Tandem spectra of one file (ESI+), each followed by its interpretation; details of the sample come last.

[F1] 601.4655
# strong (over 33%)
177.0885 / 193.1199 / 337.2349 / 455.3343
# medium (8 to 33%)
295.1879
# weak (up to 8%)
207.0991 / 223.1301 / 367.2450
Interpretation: No annotation. Observed at 8.0 min.

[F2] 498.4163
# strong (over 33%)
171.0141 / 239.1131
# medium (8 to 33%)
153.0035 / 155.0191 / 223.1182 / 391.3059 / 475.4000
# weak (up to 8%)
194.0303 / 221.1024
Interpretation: Unassigned. Observed at 8.0 min.

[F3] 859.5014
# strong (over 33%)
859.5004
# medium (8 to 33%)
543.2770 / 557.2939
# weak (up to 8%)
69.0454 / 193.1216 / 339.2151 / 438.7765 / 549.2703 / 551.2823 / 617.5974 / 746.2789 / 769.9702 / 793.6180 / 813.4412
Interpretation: Unassigned. Observed at 8.0 min.

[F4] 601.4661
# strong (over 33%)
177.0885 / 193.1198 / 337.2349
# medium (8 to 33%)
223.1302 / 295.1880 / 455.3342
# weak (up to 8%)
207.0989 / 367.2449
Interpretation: Unassigned. Observed at 8.0 min.

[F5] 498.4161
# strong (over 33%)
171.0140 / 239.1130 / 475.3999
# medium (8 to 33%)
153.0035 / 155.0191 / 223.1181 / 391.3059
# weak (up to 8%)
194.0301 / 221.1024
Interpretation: Unknown. Observed at 8.0 min.

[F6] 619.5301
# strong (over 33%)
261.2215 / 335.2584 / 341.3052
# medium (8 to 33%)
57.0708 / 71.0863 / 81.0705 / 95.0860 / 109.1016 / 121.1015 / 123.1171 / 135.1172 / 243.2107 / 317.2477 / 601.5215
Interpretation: Ion C39H71O5+, likely [M+H]+ of C39H70O5; structure open. Estimated probability 1.00. Observed at 8.0 min.

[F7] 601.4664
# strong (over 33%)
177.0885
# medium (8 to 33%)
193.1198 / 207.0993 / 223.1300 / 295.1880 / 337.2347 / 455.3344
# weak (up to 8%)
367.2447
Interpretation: Unassigned. Observed at 8.0 min.

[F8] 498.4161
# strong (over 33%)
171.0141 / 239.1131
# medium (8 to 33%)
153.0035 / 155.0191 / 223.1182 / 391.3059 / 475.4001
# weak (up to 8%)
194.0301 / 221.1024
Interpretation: No confident match or formula. Observed at 8.0 min.

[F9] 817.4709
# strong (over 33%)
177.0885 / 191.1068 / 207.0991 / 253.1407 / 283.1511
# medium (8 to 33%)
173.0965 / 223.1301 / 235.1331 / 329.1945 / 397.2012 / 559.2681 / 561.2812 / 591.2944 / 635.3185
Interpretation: Unknown. Observed at 8.0 min.

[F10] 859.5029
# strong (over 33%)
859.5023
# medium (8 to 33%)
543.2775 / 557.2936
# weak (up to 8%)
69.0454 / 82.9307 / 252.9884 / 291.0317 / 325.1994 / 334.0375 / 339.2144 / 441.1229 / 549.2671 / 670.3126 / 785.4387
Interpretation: Not annotated. Observed at 8.0 min.

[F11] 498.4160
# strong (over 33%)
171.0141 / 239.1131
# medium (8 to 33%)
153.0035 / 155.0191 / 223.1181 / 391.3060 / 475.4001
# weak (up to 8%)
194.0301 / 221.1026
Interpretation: Not annotated. Observed at 8.1 min.

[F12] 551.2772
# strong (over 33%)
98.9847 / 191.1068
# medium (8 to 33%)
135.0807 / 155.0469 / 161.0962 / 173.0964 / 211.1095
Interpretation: Main product ions: 191.1068 C12H15O2+, 98.9847 H4O4P+. Ion formula C29H44O8P+; adduct and structure open. Estimated probability 0.91. Observed at 8.1 min.

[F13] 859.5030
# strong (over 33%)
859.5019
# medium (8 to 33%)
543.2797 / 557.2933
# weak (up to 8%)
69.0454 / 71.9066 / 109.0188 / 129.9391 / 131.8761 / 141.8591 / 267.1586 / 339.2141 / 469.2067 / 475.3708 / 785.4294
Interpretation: Unassigned. Observed at 8.1 min.

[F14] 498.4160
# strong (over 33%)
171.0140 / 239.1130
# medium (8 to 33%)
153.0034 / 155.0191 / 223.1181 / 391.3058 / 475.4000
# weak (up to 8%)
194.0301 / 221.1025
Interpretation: No confident match or formula. Observed at 8.1 min.

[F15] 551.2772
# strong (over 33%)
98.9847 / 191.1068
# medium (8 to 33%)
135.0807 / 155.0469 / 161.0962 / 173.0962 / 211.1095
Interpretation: Ion formula C29H44O8P+; adduct and structure open. Estimated probability 0.91. Observed at 8.1 min.

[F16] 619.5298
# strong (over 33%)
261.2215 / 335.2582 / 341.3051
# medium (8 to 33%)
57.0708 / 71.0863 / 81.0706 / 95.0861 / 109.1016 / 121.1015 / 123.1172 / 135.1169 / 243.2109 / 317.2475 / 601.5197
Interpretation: Ion C39H71O5+, likely [M+H]+ of C39H70O5; structure open. Estimated probability 1.00. Observed at 8.1 min.

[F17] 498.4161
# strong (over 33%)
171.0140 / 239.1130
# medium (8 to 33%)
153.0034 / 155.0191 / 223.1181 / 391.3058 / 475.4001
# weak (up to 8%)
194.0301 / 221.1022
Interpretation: Unassigned. Observed at 8.1 min.

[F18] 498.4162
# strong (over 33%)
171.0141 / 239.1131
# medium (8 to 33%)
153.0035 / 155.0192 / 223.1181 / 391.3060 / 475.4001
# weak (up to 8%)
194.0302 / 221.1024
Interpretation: Not annotated. Observed at 8.1 min.

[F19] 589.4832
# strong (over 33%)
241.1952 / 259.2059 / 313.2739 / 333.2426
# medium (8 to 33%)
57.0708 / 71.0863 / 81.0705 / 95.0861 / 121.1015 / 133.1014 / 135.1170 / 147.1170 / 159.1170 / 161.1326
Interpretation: Ion C37H65O5+, likely [M+H]+ of C37H64O5; structure open. Estimated probability 0.92. Observed at 8.2 min.

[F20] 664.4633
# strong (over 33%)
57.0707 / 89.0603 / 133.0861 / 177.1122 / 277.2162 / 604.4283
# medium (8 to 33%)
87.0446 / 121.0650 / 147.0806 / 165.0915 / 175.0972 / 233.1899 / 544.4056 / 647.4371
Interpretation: Ion C34H66NO11+, likely [M+NH4]+ of C34H62O11; structure open. Estimated probability 0.97. Observed at 8.2 min.
Chance of each structure for C34H62O11 [M+NH4]+: 0.48 Oxtoxynol-10, CC(C)(C)CC(C)(C)c1ccc(OCCOCCOCCOCCOCCOCCOCCOCCOCCOCCO)cc1; 0.10 CCCCCCCCc1ccc(OCCOCCOCCOCCOCCOCCOCCOCCOCCOCCO)cc1; 0.42 not listed

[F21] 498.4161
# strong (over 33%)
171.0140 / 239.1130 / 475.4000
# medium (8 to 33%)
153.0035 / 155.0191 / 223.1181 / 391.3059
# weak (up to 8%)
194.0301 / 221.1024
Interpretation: No confident match or formula. Observed at 8.2 min.

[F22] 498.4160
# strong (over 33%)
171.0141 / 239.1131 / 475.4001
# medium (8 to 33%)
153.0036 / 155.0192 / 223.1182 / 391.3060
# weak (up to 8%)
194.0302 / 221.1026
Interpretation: Not annotated. Observed at 8.2 min.

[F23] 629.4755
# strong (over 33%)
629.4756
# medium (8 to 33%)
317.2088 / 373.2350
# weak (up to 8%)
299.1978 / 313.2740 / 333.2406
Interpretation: Ion formula C37H66NaO6+; adduct and structure open. Estimated probability 0.98. Observed at 8.2 min.

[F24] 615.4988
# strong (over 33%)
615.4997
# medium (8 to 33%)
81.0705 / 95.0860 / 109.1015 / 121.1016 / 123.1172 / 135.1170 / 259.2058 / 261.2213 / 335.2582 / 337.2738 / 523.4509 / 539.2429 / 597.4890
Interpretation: Peaks explained: 337.2738 C21H37O3+, 335.2582 C21H35O3+, 261.2213 C18H29O+. Ion C39H67O5+, likely [M+H]+ of C39H66O5; structure open. Class: Glycerolipids. Estimated probability 0.96. Observed at 8.2 min.

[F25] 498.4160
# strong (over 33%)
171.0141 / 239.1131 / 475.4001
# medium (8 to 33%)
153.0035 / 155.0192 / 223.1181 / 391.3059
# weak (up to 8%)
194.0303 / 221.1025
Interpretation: No annotation. Observed at 8.2 min.

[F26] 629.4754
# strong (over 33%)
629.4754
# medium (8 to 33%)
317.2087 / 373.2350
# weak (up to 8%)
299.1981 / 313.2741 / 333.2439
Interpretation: Ion formula C37H66NaO6+; adduct and structure open. Estimated probability 0.97. Observed at 8.2 min.

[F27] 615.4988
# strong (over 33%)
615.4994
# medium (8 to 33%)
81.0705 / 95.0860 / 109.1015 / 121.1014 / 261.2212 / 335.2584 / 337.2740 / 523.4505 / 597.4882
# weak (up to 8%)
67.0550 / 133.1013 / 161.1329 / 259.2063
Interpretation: Fragment formulas: 597.4882 C39H65O4+, 337.2740 C21H37O3+, 335.2584 C21H35O3+, 261.2212 C18H29O+, 95.0860 C7H11+, 81.0705 C6H9+. Ion C39H67O5+, likely [M+H]+ of C39H66O5; structure open. Estimated probability 0.96. Observed at 8.2 min.

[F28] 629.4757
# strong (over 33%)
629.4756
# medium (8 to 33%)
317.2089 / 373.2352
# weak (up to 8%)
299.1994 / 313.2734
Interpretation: Ion formula C37H66NaO6+; adduct and structure open. Estimated probability 0.98. Observed at 8.3 min.

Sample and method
Organism or sample type: Geranium maculatum
Acquired on: Orbitrap Fusion
This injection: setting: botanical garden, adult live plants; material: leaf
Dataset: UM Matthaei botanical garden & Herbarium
